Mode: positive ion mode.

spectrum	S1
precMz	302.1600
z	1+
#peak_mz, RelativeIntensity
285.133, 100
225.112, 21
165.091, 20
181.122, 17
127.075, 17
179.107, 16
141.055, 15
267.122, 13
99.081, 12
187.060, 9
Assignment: C14H24NO6+; most likely C14H20O6 as [M+NH4]+. No structure assigned. Retention time: 8.8 min.

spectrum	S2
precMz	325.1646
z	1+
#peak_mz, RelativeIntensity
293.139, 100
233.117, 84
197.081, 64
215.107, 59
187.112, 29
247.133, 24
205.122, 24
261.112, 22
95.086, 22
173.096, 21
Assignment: C17H25O6+; most likely C17H24O6 as [M+H]+. No structure assigned. Retention time: 8.8 min.

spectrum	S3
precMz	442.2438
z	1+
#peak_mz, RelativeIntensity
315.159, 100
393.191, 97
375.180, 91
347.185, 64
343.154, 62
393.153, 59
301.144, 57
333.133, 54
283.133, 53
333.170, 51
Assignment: C22H36NO8+; most likely C22H32O8 as [M+NH4]+. No structure assigned. Retention time: 8.9 min.

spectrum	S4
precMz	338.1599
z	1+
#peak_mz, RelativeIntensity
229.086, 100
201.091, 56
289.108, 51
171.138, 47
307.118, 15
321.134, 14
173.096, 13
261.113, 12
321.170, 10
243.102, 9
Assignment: Ion formula C17H24NO6+; adduct and structure open. Retention time: 9.0 min.

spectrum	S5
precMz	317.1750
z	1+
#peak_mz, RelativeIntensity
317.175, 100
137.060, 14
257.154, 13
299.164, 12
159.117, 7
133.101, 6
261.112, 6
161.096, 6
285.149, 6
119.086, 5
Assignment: Ion formula C19H25O4+; adduct and structure open. Retention time: 9.0 min.

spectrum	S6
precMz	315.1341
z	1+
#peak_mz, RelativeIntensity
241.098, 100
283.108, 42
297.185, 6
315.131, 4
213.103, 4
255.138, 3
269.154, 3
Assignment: C17H19N2O4+; most likely C17H18N2O4 as [M+H]+. No structure assigned. Retention time: 9.0 min.

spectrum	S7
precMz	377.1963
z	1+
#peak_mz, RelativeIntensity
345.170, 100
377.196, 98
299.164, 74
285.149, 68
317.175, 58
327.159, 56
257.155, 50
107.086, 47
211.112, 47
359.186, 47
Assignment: Ion formula C21H29O6+; adduct and structure open. Retention time: 9.1 min.

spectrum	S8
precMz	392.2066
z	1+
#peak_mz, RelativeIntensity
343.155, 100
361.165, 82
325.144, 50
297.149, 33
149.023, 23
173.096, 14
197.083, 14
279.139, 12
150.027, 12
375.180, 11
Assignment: C21H30NO6+; most likely C21H26O6 as [M+NH4]+. No structure assigned. Retention time: 9.1 min.

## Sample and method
Source given for the study: Ocean Environmental Samples
MS platform: Q Exactive
Study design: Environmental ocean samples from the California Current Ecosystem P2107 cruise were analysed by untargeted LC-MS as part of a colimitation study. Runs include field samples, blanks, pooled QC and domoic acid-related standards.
This injection: method: Q Exactive
Data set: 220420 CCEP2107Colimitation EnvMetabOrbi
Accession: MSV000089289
